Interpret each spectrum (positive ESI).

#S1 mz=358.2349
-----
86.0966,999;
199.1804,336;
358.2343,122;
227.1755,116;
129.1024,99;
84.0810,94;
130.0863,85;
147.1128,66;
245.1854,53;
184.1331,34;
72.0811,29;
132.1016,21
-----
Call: Likely formula C17H31N3O5 ([M+H]+, ion C17H32N3O5+). Confidence 0.93. RT 3.1 min.

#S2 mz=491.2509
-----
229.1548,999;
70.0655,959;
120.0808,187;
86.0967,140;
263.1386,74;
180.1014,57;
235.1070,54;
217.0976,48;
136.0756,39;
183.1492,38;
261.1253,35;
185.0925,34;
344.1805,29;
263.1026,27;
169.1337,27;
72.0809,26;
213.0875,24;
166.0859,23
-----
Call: Ion formula C24H35N4O7+; adduct and structure open. Confidence 1.00. RT 3.1 min.

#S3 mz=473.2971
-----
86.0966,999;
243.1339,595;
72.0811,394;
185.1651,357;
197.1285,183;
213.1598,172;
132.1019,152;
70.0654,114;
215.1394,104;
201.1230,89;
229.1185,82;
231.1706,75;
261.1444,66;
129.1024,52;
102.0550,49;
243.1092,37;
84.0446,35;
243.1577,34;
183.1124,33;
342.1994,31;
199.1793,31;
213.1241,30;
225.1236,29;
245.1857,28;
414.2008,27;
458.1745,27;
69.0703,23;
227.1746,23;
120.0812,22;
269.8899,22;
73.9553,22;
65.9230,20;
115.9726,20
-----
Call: Assigned ions: 243.1339 C11H19N2O4+, 213.1598 C11H21N2O2+, 197.1285 C10H17N2O2+, 185.1651 C10H21N2O+, 86.0966 C5H12N+, 72.0811 C4H10N+. Likely formula C22H40N4O7 ([M+H]+, ion C22H41N4O7+). Confidence 0.99. RT 3.0 min.

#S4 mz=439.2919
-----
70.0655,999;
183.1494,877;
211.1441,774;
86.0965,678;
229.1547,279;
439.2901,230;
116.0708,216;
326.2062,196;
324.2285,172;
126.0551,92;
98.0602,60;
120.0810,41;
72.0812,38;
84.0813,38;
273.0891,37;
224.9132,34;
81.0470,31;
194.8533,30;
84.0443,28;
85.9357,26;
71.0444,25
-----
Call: Likely formula C22H38N4O5 ([M+H]+, ion C22H39N4O5+). Class: Polypeptides. Confidence 0.98. RT 3.0 min.
Structure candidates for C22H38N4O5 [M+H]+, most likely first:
4% CC(C)CC(N)C(=O)N1CCCC1C(=O)N1CCCC1C(=O)NC(CC(C)C)C(=O)O
4% CCC(C)C(NC(=O)C1CCCN1C(=O)C1CCCN1C(=O)C(N)CC(C)C)C(=O)O (in silico)
3% CCC(C)C(N)C(=O)N1CCCC1C(=O)N1CCCC1C(=O)NC(C(=O)O)C(C)CC (in silico)
3% CCC(C)C(N)C(=O)N1CCCC1C(=O)N1CCCC1C(=O)NC(CC(C)C)C(=O)O (in silico)
86% something else

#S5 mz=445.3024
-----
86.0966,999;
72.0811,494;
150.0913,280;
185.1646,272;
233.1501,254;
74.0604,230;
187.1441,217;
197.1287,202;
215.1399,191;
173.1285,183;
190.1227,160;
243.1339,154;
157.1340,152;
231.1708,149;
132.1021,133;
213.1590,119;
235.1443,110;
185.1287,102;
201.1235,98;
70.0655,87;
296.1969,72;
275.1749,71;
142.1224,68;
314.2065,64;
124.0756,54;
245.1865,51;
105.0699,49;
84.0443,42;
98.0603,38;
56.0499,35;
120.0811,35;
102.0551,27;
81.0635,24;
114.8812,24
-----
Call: Likely formula C21H40N4O6 ([M+H]+, ion C21H41N4O6+). Confidence 0.94. RT 3.0 min.

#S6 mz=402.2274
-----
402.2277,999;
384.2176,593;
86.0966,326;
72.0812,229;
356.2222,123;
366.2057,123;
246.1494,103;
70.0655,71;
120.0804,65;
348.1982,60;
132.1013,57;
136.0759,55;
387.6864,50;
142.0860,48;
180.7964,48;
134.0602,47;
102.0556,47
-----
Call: Ion formula C23H32NO5+; adduct and structure open. Confidence 0.99. RT 3.2 min.
Structure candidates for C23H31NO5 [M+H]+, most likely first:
10% C=CC1=CC2C3OC4(CCC(O4)C(C)CC(O)C3=O)CC(O)C3=NCCC32CC1
3% CC1=CC(O)C2C=CCCC3OC3(C)C(=O)CC(=O)C23C(=O)NC(CC(C)C)C13 (in silico)
87% something else

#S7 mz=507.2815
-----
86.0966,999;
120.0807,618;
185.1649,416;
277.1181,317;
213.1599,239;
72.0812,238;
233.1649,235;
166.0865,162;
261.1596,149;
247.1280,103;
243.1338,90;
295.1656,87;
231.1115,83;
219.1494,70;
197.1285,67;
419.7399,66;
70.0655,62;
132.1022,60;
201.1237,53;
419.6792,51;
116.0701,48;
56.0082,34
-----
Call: Likely formula C25H38N4O7 ([M+H]+, ion C25H39N4O7+). Class: Polypeptides. Confidence 0.94. RT 3.1 min.
Structure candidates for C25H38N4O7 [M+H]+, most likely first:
12% CC(C)CC(N)C(=O)NC(Cc1ccccc1)C(=O)NC(CCC(=O)O)C(=O)NC(C(=O)O)C(C)C (in silico)
3% CCC(C)C(N)C(=O)NC(Cc1ccccc1)C(=O)NC(CCC(=O)O)C(=O)NC(C(=O)O)C(C)C (in silico)
85% something else

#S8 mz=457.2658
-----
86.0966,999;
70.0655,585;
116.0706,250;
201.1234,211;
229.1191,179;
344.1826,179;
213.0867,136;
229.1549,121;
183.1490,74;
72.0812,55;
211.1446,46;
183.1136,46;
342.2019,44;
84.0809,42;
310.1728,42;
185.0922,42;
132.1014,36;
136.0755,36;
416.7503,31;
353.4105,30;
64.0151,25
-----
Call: Fragments: 344.1826 C15H26N3O6+, 229.1191 C10H17N2O4+, 201.1234 C9H17N2O3+, 116.0706 C5H10NO2+, 86.0966 C5H12N+, 70.0655 C4H8N+. Likely formula C21H36N4O7 ([M+H]+, ion C21H37N4O7+). Confidence 0.98. RT 3.0 min.

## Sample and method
Source given for the study: environmental samples
Instrument: Q Exactive
Sample: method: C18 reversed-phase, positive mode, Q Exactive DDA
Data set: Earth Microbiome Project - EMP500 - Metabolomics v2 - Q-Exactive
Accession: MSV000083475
